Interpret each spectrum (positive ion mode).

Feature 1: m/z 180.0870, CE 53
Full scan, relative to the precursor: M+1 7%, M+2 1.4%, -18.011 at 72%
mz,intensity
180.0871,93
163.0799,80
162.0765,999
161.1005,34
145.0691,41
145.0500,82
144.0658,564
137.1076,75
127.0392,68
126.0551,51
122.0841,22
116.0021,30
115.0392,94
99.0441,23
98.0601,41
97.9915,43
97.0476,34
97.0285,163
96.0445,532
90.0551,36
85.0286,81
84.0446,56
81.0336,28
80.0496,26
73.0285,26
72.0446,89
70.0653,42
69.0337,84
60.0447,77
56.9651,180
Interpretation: Composition C6H14NO5+; not identified further. Estimated probability 1.00. Eluted at 17.3 min.
Peak assignments: 60.0447 C2H6NO+; 69.0337 C4H5O+; 70.0653 C4H8N+; 72.0446 C3H6NO+; 84.0446 C4H6NO+ loss of C2H8O4; 85.0286 C4H5O2+ loss of C2H9NO3; 96.0445 C5H6NO+ loss of CH8O4; 97.0285 C5H5O2+ loss of CH9NO3; 98.0601 C5H8NO+ loss of CH6O4; 115.0392 C5H7O3+ loss of CH7NO2; 126.0551 C6H8NO2+ loss of 3 H2O; 127.0392 C6H7O3+ loss of 2 H2O + NH3; 144.0658 C6H10NO3+ loss of 2 H2O; 145.0500 C6H9O4+ loss of H2O + NH3; 162.0765 C6H12NO4+ loss of H2O; 180.0871 C6H14NO5+ (precursor)

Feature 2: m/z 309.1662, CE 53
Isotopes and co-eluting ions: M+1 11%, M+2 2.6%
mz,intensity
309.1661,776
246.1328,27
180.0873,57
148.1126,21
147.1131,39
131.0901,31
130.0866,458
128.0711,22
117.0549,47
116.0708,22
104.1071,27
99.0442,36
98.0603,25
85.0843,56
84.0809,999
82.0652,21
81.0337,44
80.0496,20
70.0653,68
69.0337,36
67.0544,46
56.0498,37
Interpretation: Ion C12H25N2O7+, likely [M+H]+ of C12H24N2O7; structure open. Likely class: Carboxylic acids and derivatives. Estimated probability 0.97. Eluted at 17.3 min.
Peak assignments: 67.0544 C5H7+; 70.0653 C4H8N+; 81.0337 C5H5O+; 84.0809 C5H10N+; 117.0549 C5H9O3+; 130.0866 C6H12NO2+; 180.0873 C6H14NO5+; 309.1661 C12H25N2O7+ (precursor)

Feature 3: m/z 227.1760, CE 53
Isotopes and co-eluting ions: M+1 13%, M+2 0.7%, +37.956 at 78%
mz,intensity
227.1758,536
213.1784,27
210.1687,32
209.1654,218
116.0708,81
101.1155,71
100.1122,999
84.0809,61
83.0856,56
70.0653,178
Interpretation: Composition C12H23N2O2+; not identified further. Estimated probability 0.99. Eluted at 17.2 min.
Peak assignments: 70.0653 C4H8N+; 83.0856 C6H11+; 84.0809 C5H10N+; 100.1122 C6H14N+; 116.0708 C5H10NO2+; 209.1654 C12H21N2O+ loss of H2O; 227.1758 C12H23N2O2+ (precursor)

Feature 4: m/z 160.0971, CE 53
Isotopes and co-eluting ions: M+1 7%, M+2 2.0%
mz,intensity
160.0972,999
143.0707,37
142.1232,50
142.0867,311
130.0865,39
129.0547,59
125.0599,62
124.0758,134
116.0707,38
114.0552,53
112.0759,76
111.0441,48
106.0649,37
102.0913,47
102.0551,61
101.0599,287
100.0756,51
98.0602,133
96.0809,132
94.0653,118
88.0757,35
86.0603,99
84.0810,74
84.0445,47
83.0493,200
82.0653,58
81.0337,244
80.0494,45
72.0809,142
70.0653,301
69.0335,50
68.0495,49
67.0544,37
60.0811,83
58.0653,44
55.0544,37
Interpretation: Composition C7H14NO3+; not identified further. Estimated probability 0.96. Eluted at 17.2 min.
Peak assignments: 55.0544 C4H7+; 58.0653 C3H8N+; 60.0811 C3H10N+; 67.0544 C5H7+ loss of C2H7NO3; 68.0495 C4H6N+ loss of C3H8O3; 69.0335 C4H5O+ loss of C3H9NO2; 70.0653 C4H8N+ loss of C3H6O3; 72.0809 C4H10N+ loss of C3H4O3; 80.0494 C5H6N+ loss of C2H8O3; 81.0337 C5H5O+ loss of C2H9NO2; 82.0653 C5H8N+ loss of C2H6O3; 83.0493 C5H7O+ loss of C2H7NO2; 84.0445 C4H6NO+ loss of C3H8O2; 84.0810 C5H10N+ loss of C2H4O3; 86.0603 C4H8NO+ loss of C3H6O2; 88.0757 C4H10NO+ loss of C3H4O2; 94.0653 C6H8N+ loss of CH6O3; 96.0809 C6H10N+ loss of CH2O2 + H2O; 98.0602 C5H8NO+ loss of C2H6O2; 100.0756 C5H10NO+ loss of C2H4O2; 101.0599 C5H9O2+ loss of C2H5NO; 102.0551 C4H8NO2+ loss of C3H6O; 102.0913 C5H12NO+ loss of C2H2O2; 106.0649 C7H8N+ loss of 3 H2O; 111.0441 C6H7O2+ loss of CH7NO; 112.0759 C6H10NO+ loss of CH4O2; 114.0552 C5H8NO2+ loss of C2H6O; 116.0707 C5H10NO2+ loss of C2H4O; 124.0758 C7H10NO+ loss of 2 H2O; 125.0599 C7H9O2+ loss of H2O + NH3; 129.0547 C6H9O3+ loss of CH5N; 130.0865 C6H12NO2+ loss of CH2O; 142.0867 C7H12NO2+ loss of H2O; 143.0707 C7H11O3+ loss of NH3; 160.0972 C7H14NO3+ (precursor)

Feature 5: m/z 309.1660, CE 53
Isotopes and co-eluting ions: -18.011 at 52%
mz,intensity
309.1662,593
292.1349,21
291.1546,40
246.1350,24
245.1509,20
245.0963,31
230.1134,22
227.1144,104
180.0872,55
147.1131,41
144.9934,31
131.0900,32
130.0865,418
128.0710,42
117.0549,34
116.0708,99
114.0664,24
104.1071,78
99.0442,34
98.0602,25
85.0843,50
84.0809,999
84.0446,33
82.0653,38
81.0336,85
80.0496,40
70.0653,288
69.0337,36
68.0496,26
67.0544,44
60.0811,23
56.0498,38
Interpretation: Ion C12H25N2O7+, likely [M+H]+ of C12H24N2O7; structure open. Estimated probability 0.96. Eluted at 17.2 min.
Chance of each structure for C12H24N2O7 [M+H]+: fructosyl-lysine, NC(CCCCNCC(=O)C(O)C(O)C(O)CO)C(=O)O (0.27); NCCCCC(NCC1(O)OC(CO)C(O)C1O)C(=O)O (0.07); NC(CCCCNCC1(O)OCC(O)C(O)C1O)C(=O)O (0.05); NCCCCC(NCC(=O)C(O)C(O)C(O)CO)C(=O)O (0.05); NCCCCC(NCC1(O)OCC(O)C(O)C1O)C(=O)O (0.04); other (0.52)
Peak assignments: 67.0544 C5H7+; 70.0653 C4H8N+; 80.0496 C5H6N+; 81.0336 C5H5O+; 84.0809 C5H10N+; 104.1071 C5H14NO+; 116.0708 C5H10NO2+; 128.0710 C6H10NO2+; 130.0865 C6H12NO2+; 147.1131 C6H15N2O2+; 180.0872 C6H14NO5+; 309.1662 C12H25N2O7+ (precursor)

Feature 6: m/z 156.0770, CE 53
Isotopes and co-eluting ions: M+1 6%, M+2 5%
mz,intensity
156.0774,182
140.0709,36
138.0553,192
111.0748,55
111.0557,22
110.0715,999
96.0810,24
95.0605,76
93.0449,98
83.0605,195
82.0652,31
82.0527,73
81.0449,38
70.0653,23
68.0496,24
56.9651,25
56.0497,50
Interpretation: [M+H]+ of C6H9N3O2. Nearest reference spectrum histidine, NC(Cc1cnc[nH]1)C(=O)O; the fit is partial, so an isomer is as likely. Belongs to Organic acids and derivatives / Carboxylic acids and derivatives. Eluted at 17.2 min.
Peak assignments: 56.0497 C3H6N+; 68.0496 C4H6N+ loss of C2H4N2O2; 81.0449 C4H5N2+ loss of C2H5NO2; 83.0605 C4H7N2+ loss of C2H3NO2; 93.0449 C5H5N2+ loss of CH5NO2; 95.0605 C5H7N2+ loss of CH3NO2; 110.0715 C5H8N3+ loss of CH2O2; 111.0557 C5H7N2O+ loss of CH3NO; 156.0774 C6H10N3O2+ (precursor)

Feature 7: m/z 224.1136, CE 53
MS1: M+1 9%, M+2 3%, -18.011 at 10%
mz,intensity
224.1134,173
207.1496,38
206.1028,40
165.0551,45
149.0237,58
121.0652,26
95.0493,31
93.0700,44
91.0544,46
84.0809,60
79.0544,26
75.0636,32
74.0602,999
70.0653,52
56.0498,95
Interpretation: The ion is best explained as C8H18NO6+. Eluted at 17.3 min.
Peak assignments: 56.0498 C3H6N+; 70.0653 C4H8N+; 74.0602 C3H8NO+; 84.0809 C5H10N+; 91.0544 C7H7+; 93.0700 C7H9+; 206.1028 C8H16NO5+ loss of H2O; 224.1134 C8H18NO6+ (precursor)

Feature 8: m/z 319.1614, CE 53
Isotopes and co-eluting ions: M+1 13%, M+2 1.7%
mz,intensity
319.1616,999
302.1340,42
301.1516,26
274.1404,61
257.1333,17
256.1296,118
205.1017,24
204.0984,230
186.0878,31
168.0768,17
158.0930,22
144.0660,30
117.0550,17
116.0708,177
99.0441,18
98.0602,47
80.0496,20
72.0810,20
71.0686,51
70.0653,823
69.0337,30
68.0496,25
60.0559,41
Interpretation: Composition C12H23N4O6+; not identified further. Likely class: Carboxylic acids and derivatives. Estimated probability 0.99. Eluted at 17.1 min.
Peak assignments: 70.0653 C4H8N+; 98.0602 C5H8NO+; 116.0708 C5H10NO2+; 204.0984 C7H14N3O4+; 256.1296 C11H18N3O4+ loss of CH5NO2; 274.1404 C11H20N3O5+ loss of CH3NO; 319.1616 C12H23N4O6+ (precursor)

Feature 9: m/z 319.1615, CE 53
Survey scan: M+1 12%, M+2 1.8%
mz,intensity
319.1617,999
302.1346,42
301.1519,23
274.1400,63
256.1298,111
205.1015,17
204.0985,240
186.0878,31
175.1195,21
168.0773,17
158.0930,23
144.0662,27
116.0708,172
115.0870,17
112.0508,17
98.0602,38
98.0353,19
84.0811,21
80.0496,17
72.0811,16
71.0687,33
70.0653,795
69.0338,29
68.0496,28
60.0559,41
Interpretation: Composition C12H23N4O6+; not identified further. Likely class: Carboxylic acids and derivatives. Estimated probability 0.99. Eluted at 17.3 min.
Peak assignments: 70.0653 C4H8N+; 98.0602 C5H8NO+; 116.0708 C5H10NO2+; 204.0985 C7H14N3O4+; 256.1298 C11H18N3O4+ loss of CH5NO2; 274.1400 C11H20N3O5+ loss of CH3NO; 302.1346 C12H20N3O6+ loss of NH3; 319.1617 C12H23N4O6+ (precursor)

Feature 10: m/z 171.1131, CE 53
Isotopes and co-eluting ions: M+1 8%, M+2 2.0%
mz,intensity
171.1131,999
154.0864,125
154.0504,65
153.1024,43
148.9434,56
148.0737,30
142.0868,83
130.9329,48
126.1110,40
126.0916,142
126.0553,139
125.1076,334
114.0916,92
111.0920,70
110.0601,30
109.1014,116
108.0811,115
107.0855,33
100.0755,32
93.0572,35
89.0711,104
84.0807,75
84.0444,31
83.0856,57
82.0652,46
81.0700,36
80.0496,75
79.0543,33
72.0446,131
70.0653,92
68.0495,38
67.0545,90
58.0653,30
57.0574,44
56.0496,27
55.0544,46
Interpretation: Composition C8H15N2O2+; not identified further. Likely class: Carboxylic acids and derivatives. Estimated probability 0.99. Eluted at 17.2 min.
Peak assignments: 55.0544 C4H7+; 56.0496 C3H6N+; 58.0653 C3H8N+; 67.0545 C5H7+; 68.0495 C4H6N+; 70.0653 C4H8N+; 72.0446 C3H6NO+ loss of C5H9NO; 79.0543 C6H7+ loss of C2H8N2O2; 80.0496 C5H6N+ loss of C3H9NO2; 81.0700 C6H9+ loss of C2H6N2O2; 82.0652 C5H8N+ loss of C3H7NO2; 83.0856 C6H11+ loss of C2H4N2O2; 84.0444 C4H6NO+ loss of C4H9NO; 84.0807 C5H10N+ loss of C3H5NO2; 89.0711 C3H9N2O+ loss of C5H6O; 93.0572 C6H7N+•; 100.0755 C5H10NO+ loss of C3H5NO; 108.0811 C7H10N+ loss of CH5NO2; 110.0601 C6H8NO+ loss of C2H7NO; 111.0920 C6H11N2+ loss of C2H4O2; 114.0916 C6H12NO+ loss of C2H3NO; 125.1076 C7H13N2+ loss of CH2O2; 126.0553 C6H8NO2+ loss of C2H7N; 126.0916 C7H12NO+ loss of CH3NO; 142.0868 C7H12NO2+ loss of CH3N; 153.1024 C8H13N2O+ loss of H2O; 154.0864 C8H12NO2+ loss of NH3; 171.1131 C8H15N2O2+ (precursor)

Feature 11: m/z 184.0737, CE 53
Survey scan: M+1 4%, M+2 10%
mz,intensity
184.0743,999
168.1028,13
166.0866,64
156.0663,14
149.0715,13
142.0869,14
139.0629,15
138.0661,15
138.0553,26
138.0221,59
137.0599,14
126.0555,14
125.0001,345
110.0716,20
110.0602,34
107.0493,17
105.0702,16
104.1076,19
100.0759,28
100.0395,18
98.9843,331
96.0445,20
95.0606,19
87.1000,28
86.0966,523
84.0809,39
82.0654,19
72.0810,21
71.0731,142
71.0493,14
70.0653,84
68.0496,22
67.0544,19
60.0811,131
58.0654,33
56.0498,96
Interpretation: Composition C5H15NO4P+; not identified further. Estimated probability 1.00. Eluted at 17.1 min.
Peak assignments: 56.0498 C3H6N+; 58.0654 C3H8N+; 60.0811 C3H10N+; 68.0496 C4H6N+; 70.0653 C4H8N+; 72.0810 C4H10N+; 84.0809 C5H10N+ loss of H5O4P; 86.0966 C5H12N+ loss of H3PO4; 98.9843 H4O4P+ loss of C5H11N; 100.0759 C5H10NO+ loss of H5O3P; 125.0001 C2H6O4P+ loss of C3H9N; 184.0743 C5H15NO4P+ (precursor)

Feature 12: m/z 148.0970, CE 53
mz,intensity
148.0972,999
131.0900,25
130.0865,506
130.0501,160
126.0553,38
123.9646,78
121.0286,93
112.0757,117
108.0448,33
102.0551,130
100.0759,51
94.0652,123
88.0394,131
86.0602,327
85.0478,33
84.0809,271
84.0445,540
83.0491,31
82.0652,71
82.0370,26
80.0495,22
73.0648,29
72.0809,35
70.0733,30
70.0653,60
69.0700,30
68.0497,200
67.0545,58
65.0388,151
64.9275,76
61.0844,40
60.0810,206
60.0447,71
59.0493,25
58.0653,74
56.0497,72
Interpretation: Composition C6H14NO3+; not identified further. Estimated probability 1.00. Eluted at 17.2 min.
Peak assignments: 56.0497 C3H6N+ loss of C3H8O3; 58.0653 C3H8N+ loss of C3H6O3; 59.0493 C3H7O+ loss of C3H7NO2; 60.0447 C2H6NO+ loss of C4H8O2; 60.0810 C3H10N+ loss of C3H4O3; 65.0388 C5H5+ loss of CH9NO3; 67.0545 C5H7+ loss of CH7NO3; 68.0497 C4H6N+ loss of C2H8O3; 69.0700 C5H9+ loss of CH5NO3; 70.0653 C4H8N+ loss of C2H6O3; 72.0809 C4H10N+ loss of C2H4O3; 73.0648 C4H9O+ loss of C2H5NO2; 80.0495 C5H6N+ loss of CH8O3; 82.0652 C5H8N+ loss of CH6O3; 83.0491 C5H7O+ loss of CH7NO2; 84.0445 C4H6NO+ loss of C2H8O2; 84.0809 C5H10N+ loss of CH2O2 + H2O; 86.0602 C4H8NO+ loss of C2H6O2; 88.0394 C3H6NO2+ loss of C3H8O; 94.0652 C6H8N+ loss of 3 H2O; 100.0759 C5H10NO+ loss of CH4O2; 102.0551 C4H8NO2+ loss of C2H6O; 112.0757 C6H10NO+ loss of 2 H2O; 130.0865 C6H12NO2+ loss of H2O; 148.0972 C6H14NO3+ (precursor)

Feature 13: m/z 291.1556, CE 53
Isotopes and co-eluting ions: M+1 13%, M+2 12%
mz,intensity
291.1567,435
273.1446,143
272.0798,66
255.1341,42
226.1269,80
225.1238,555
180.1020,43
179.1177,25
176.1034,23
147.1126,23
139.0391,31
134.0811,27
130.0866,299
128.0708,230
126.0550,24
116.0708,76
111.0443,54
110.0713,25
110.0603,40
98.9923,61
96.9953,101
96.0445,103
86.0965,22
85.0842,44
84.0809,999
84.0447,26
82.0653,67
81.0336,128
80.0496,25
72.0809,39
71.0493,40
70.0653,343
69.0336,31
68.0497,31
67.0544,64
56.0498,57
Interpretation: Composition C12H23N2O6+; not identified further. Estimated probability 1.00. Eluted at 17.3 min.
Chance of each structure: fructosyl-lysine, NC(CCCCNCC(=O)C(O)C(O)C(O)CO)C(=O)O as [M+H-H2O]+ (0.30); NC(CCCCNCC(=O)C(=O)CC(O)CO)C(=O)O as [M+H]+ (0.04); NC(CCCCNC(O)C(O)C(O)C(O)C(O)CO)C(=O)O as [M+H-2H2O]+ (0.03); CC(O)C(O)C(=O)C(=O)CNCCCCC(N)C(=O)O as [M+H]+ (0.03); other (0.60)
Peak assignments: 56.0498 C3H6N+; 67.0544 C5H7+; 70.0653 C4H8N+; 81.0336 C5H5O+; 82.0653 C5H8N+; 84.0809 C5H10N+; 96.0445 C5H6NO+; 110.0603 C6H8NO+; 111.0443 C6H7O2+; 116.0708 C5H10NO2+; 128.0708 C6H10NO2+; 130.0866 C6H12NO2+; 180.1020 C10H14NO2+; 225.1238 C11H17N2O3+ loss of CH6O3; 255.1341 C12H19N2O4+ loss of 2 H2O; 273.1446 C12H21N2O5+ loss of H2O; 291.1567 C12H23N2O6+ (precursor)

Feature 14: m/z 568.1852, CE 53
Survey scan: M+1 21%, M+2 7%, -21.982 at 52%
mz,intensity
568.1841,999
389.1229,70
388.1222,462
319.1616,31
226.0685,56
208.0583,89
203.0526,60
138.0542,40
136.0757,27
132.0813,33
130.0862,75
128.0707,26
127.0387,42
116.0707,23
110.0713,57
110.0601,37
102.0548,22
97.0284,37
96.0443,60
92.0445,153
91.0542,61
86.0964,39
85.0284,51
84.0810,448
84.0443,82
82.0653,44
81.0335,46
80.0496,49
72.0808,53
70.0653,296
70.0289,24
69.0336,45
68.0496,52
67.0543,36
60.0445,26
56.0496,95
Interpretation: Ion C20H35NNaO16+, likely [M+Na]+ of C20H35NO16; structure open. Likely class: Organooxygen compounds. Estimated probability 0.98. Eluted at 17.2 min.
Peak assignments: 56.0496 C3H6N+; 60.0445 C2H6NO+; 67.0543 C5H7+; 68.0496 C4H6N+; 69.0336 C4H5O+; 70.0289 C3H4NO+; 70.0653 C4H8N+; 72.0808 C4H10N+; 80.0496 C5H6N+; 81.0335 C5H5O+; 82.0653 C5H8N+; 84.0443 C4H6NO+; 84.0810 C5H10N+; 85.0284 C4H5O2+; 86.0964 C5H12N+; 91.0542 C7H7+; 96.0443 C5H6NO+; 97.0284 C5H5O2+; 102.0548 C4H8NO2+; 110.0601 C6H8NO+; 116.0707 C5H10NO2+; 127.0387 C6H7O3+; 128.0707 C6H10NO2+; 130.0862 C6H12NO2+; 132.0813 C9H10N+; 136.0757 C8H10NO+; 138.0542 C7H8NO2+; 203.0526 C6H12NaO6+; 208.0583 C8H11NNaO4+; 226.0685 C8H13NNaO5+; 388.1222 C14H23NNaO10+; 568.1841 C20H35NNaO16+ (precursor)

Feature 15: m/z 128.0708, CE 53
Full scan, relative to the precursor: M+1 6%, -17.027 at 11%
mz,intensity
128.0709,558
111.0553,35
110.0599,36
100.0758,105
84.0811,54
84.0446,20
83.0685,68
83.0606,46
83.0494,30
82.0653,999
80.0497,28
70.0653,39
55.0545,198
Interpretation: Composition C6H10NO2+; not identified further. Estimated probability 1.00. Eluted at 17.2 min.
Peak assignments: 55.0545 C4H7+ loss of C2H3NO2; 82.0653 C5H8N+ loss of CH2O2; 84.0811 C5H10N+ loss of CO2; 100.0758 C5H10NO+ loss of CO; 128.0709 C6H10NO2+ (precursor)

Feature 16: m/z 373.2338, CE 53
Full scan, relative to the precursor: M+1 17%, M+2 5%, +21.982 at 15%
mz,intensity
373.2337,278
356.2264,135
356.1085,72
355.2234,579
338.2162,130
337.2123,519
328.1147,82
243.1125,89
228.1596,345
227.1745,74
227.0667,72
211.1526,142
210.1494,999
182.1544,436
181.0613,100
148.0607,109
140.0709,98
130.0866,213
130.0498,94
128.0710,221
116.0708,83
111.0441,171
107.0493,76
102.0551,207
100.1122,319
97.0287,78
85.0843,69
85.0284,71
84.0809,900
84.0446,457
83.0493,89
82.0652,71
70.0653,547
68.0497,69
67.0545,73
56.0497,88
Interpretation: Ion C18H33N2O6+, likely [M+H]+ of C18H32N2O6; structure open. Estimated probability 0.79. Eluted at 17.1 min.
Chance of each structure for C18H32N2O6 [M+H]+: O=C(O)CCCCC(=O)NCCCCCCNC(=O)CCCCC(=O)O (0.26); other (0.74)
Peak assignments: 56.0497 C3H6N+; 67.0545 C5H7+; 68.0497 C4H6N+; 70.0653 C4H8N+; 82.0652 C5H8N+; 83.0493 C5H7O+; 84.0446 C4H6NO+; 84.0809 C5H10N+; 85.0284 C4H5O2+; 97.0287 C5H5O2+; 100.1122 C6H14N+; 102.0551 C4H8NO2+; 107.0493 C7H7O+; 111.0441 C6H7O2+; 116.0708 C5H10NO2+; 128.0710 C6H10NO2+; 130.0498 C5H8NO3+; 130.0866 C6H12NO2+; 140.0709 C7H10NO2+; 148.0607 C5H10NO4+; 181.0613 C8H9N2O3+; 182.1544 C11H20NO+; 210.1494 C12H20NO2+; 228.1596 C12H22NO3+; 337.2123 C18H29N2O4+ loss of 2 H2O; 355.2234 C18H31N2O5+ loss of H2O; 373.2337 C18H33N2O6+ (precursor)

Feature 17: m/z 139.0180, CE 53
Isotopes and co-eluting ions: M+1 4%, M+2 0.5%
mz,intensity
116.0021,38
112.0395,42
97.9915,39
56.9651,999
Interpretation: No confident match or formula. Eluted at 17.1 min.

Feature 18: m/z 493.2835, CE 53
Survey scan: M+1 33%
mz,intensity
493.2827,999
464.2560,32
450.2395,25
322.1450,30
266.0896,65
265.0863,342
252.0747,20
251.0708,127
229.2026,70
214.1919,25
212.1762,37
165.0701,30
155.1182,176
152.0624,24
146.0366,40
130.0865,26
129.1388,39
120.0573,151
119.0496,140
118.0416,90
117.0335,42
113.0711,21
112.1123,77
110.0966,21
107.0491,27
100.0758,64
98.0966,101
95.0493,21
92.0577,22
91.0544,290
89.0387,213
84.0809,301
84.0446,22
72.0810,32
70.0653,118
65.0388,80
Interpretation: Ion C28H37N4O4+, likely [M+H]+ of C28H36N4O4; structure open. Estimated probability 0.95. Eluted at 17.2 min.
Chance of each structure for C28H36N4O4 [M+H]+: O=C1C2c3cc(ccc3OC2c2ccc(O)cc2)C2CC(O)=NCCCN1CCCCNCCCN2 (0.10); O=C1CC2NCCCNCCCCN(CCCN1)C(=O)C=Cc1ccc(O)c(c1)Oc1ccc2cc1 (0.04); other (0.86)
Peak assignments: 65.0388 C5H5+; 70.0653 C4H8N+; 72.0810 C4H10N+; 84.0446 C4H6NO+; 84.0809 C5H10N+; 89.0387 C7H5+; 91.0544 C7H7+; 95.0493 C6H7O+; 98.0966 C6H12N+; 100.0758 C5H10NO+; 107.0491 C7H7O+; 110.0966 C7H12N+; 112.1123 C7H14N+; 113.0711 C5H9N2O+; 117.0335 C8H5O+; 118.0416 C8H6O+•; 119.0496 C8H7O+; 120.0573 C8H8O+•; 129.1388 C7H17N2+; 130.0865 C6H12NO2+; 146.0366 C9H6O2+•; 155.1182 C8H15N2O+; 165.0701 C13H9+; 212.1762 C11H22N3O+; 214.1919 C11H24N3O+; 229.2026 C11H25N4O+; 251.0708 C16H11O3+; 265.0863 C17H13O3+; 322.1450 C20H20NO3+; 450.2395 C26H32N3O4+ loss of C2H5N; 464.2560 C27H34N3O4+ loss of CH3N; 493.2827 C28H37N4O4+ (precursor)

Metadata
Organism listed for the study: Mus musculus
MS platform: Thermo Q Exactive Orbitrap
Sample metadata: chromatography: HILIC; Merck SeQuant ZIC-pHILIC (150 x 2.1mm,5um); material: Feces
Study: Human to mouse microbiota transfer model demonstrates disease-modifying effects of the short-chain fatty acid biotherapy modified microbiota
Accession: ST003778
